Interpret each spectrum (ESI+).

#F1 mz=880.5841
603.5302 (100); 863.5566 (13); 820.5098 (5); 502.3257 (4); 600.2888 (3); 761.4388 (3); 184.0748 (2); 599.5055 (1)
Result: Fragments are those of a phosphatidylinositol. Mass fits PI 36:2, C45H83O13P, as [M+NH4]+. It comes off at 6.0 min.

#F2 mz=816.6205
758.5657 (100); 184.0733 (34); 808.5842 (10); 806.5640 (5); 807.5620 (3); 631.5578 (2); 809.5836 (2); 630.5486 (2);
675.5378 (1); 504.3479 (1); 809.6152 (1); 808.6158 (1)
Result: Not annotated. It comes off at 6.4 min.

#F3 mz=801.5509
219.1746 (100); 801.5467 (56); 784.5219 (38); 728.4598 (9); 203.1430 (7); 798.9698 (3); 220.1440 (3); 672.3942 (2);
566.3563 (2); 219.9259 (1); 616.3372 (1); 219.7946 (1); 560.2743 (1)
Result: No annotation. It comes off at 5.7 min.

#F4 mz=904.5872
627.5328 (100) = C41H71O4+; 887.5613 (16) = C47H84O13P+ (loss of NH3); 904.5887 (15) = precursor; 341.3052 (5) = C21H41O3+
Result: Ion C47H87NO13P+, likely [M+NH4]+ of C47H83O13P; structure open. Estimated probability 0.99. It comes off at 6.0 min.

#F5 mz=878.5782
601.5147 (100); 861.5452 (15) = C45H82O13P+ (loss of NH3); 834.4827 (2); 695.5926 (1); 843.5972 (1)
Result: Ion C45H85NO13P+, likely [M+NH4]+ of C45H81O13P; structure open. Estimated probability 0.99. It comes off at 5.5 min.

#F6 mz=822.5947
822.5972 (100) = precursor; 764.5540 (22); 184.0729 (21) = C5H15NO4P+; 808.5933 (1); 185.0769 (1); 819.9711 (1); 820.5850 (1); 805.6118 (1);
523.3681 (1); 806.5522 (1); 808.5506 (1)
Result: The ion is best explained as C47H85NO8P+. It comes off at 6.1 min.

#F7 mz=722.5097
722.5080 (100) = precursor; 359.2581 (50) = C23H35O3+; 364.2617 (27); 581.4910 (15); 482.2679 (5) = C25H41NO6P+; 279.2690 (3) = C19H35O+; 266.2861 (2) = C18H36N+; 704.4994 (2) = C41H71NO6P+ (loss of H2O);
438.2994 (2); 159.1166 (1); 201.1634 (1); 267.2090 (1); 361.2725 (1); 117.0696 (1); 328.2621 (1); 145.1000 (1);
420.2852 (1); 173.1358 (1); 197.1343 (1); 184.0747 (1); 119.0839 (1); 131.0864 (1)
Result: Ion C41H73NO7P+, likely [M+H]+ of C41H72NO7P; structure open. Estimated probability 0.98. It comes off at 6.4 min.

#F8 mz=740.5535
740.5563 (100) = precursor; 184.0738 (24) = C5H15NO4P+; 599.4950 (12); 598.4825 (3) = C31H69NO7P+; 729.6002 (2); 598.5208 (1) = C39H68NO3+; 314.2834 (1) = C22H36N+; 350.3401 (1) = C23H44NO+;
699.1985 (1); 699.2094 (1); 124.9995 (1); 706.5422 (1); 729.5742 (1); 597.4859 (1)
Result: Lipid: PC O-34:4 (C42H78NO7P, [M+H]+). Sum composition; the individual chains are not resolved. It comes off at 6.0 min.

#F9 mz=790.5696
790.5591 (100); 732.5499 (23) = C44H77O6P+•; 184.0734 (16) = C5H15NO4P+; 369.3506 (7) = C27H45+; 627.5328 (6) = C41H71O4+; 605.5383 (4); 628.5331 (4) = C40H70NO4+; 649.5158 (3);
404.3849 (3); 763.4597 (2); 751.5727 (1); 764.4664 (1); 747.0251 (1); 730.5936 (1); 341.3033 (1) = C21H41O3+; 604.5380 (1);
729.5871 (1); 343.1920 (1); 607.4791 (1); 769.4745 (1); 603.5384 (1); 787.9756 (1)
Result: Level 3: PC O-38:7 | C46H80NO7P | [M+H]+. It comes off at 6.0 min.

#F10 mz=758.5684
758.5636 (100) = precursor; 184.0743 (48) = C5H15NO4P+; 756.1334 (9); 125.0013 (5); 496.3386 (4) = C24H51NO7P+; 184.9633 (4); 185.0694 (3); 184.8515 (3);
185.1691 (2); 86.0992 (2); 502.3278 (2); 575.5012 (2); 186.0131 (2); 184.8660 (1); 478.3284 (1); 166.0638 (1);
520.3375 (1); 756.6394 (1)
Result: Fragments are those of a phosphatidylcholine. Mass fits PC 34:2, C42H80NO8P, as [M+H]+. It comes off at 6.2 min.

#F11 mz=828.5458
828.5491 (100) = precursor; 769.4751 (20) = C43H71NaO8P+ (loss of C3H9N); 645.4839 (16); 623.5035 (1); 825.8909 (1); 184.0739 (1); 806.5683 (1); 146.9825 (1);
807.5729 (1)
Result: Ion C46H80NNaO8P+, likely [M+Na]+ of C46H80NO8P; structure open. Estimated probability 0.92. It comes off at 6.1 min.

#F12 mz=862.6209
844.6099 (100) = C46H86NO12+ (loss of H2O); 520.5060 (88); 862.6187 (82) = precursor; 264.2679 (23) = C18H34N+; 538.5153 (16); 502.4966 (12) = C34H64NO+; 682.5605 (5) = C40H76NO7+; 282.2784 (2);
490.4939 (2); 802.5388 (2); 504.5110 (2); 252.2691 (2); 700.5629 (1)
Result: Formula C46H87NO13 ([M+H]+), rings plus double bonds: 4. No structure assigned. It comes off at 5.9 min.

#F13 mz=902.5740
625.5168 (100); 885.5495 (14) = C47H82O13P+ (loss of NH3); 902.5682 (13) = precursor; 339.2883 (5) = C21H39O3+
Result: Ion C47H85NO13P+, likely [M+NH4]+ of C47H81O13P; structure open. Estimated probability 1.00. It comes off at 5.5 min.

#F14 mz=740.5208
599.5002 (100); 740.5204 (58) = precursor; 313.2735 (10) = C19H37O3+
Result: Ion formula C41H75NO8P+; adduct and structure open. Estimated probability 1.00. It comes off at 6.4 min.

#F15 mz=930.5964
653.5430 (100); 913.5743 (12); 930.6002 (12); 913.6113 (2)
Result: Ion C49H89NO13P+, likely [M+NH4]+ of C49H85O13P; structure open. Estimated probability 1.00. It comes off at 6.0 min.

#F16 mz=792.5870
792.5843 (100) = precursor; 184.0738 (28) = C5H15NO4P+; 758.5635 (10) = C46H79O6P+•; 759.5674 (7); 784.5832 (6); 782.5665 (4); 651.5250 (3); 785.5874 (3);
783.5723 (3); 185.0763 (2); 607.5566 (2); 650.5084 (1); 125.0010 (1); 605.5460 (1)
Result: [M+H]+ of PC O-38:6, C46H82NO7P (rule-based lipid annotation). It comes off at 6.4 min.

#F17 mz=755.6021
755.6030 (100) = precursor; 184.0730 (28) = C5H15NO4P+; 696.4655 (2); 737.5851 (2); 572.4755 (2); 549.4763 (1); 185.0822 (1); 695.4517 (1);
566.5207 (1); 125.0013 (1)
Result: Fragments are those of a sphingomyelin. Mass fits SM 38:3;O2, C43H83N2O6P, as [M+H]+. It comes off at 6.1 min.

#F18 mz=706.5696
184.0733 (100) = C5H15NO4P+; 647.4895 (73); 186.0801 (27); 523.4968 (25); 185.0782 (25); 689.4039 (14); 220.1784 (13); 633.3553 (11);
219.1721 (8); 689.5151 (6); 179.1082 (5) = C11H15O2+; 664.4286 (5); 523.5244 (5) = C38H67+; 164.1161 (5); 526.3073 (4); 704.2893 (4);
689.5429 (3); 86.0986 (3); 523.4700 (3)
Result: ether phosphatidylcholine; PC O-31:0; C39H80NO7P; [M+H]+. It comes off at 5.3 min.

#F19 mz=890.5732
613.5168 (100) = C40H69O4+; 873.5424 (16); 890.5705 (14) = precursor; 327.2882 (6) = C20H39O3+
Result: Ion C46H85NO13P+, likely [M+NH4]+ of C46H81O13P; structure open. Estimated probability 0.99. It comes off at 5.6 min.

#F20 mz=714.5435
714.5467 (100) = precursor; 703.5731 (63); 184.0730 (43) = C5H15NO4P+; 666.4832 (23) = C38H69NO6P+ (loss of C2H8O); 542.4892 (19); 573.4849 (17) = C37H65O4+; 520.5046 (3); 502.4984 (3) = C34H64NO+;
685.0191 (2); 685.5818 (2); 454.8064 (1); 185.0771 (1); 703.7355 (1); 573.5181 (1); 707.5539 (1); 599.4889 (1);
703.6211 (1); 124.9988 (1)
Result: ether phosphatidylcholine; PC O-32:3; C40H76NO7P; [M+H]+. It comes off at 5.9 min.

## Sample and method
Organism: Homo sapiens
Material: plasma
Time: visit 4
Clinical group: metabolic syndrome
Project: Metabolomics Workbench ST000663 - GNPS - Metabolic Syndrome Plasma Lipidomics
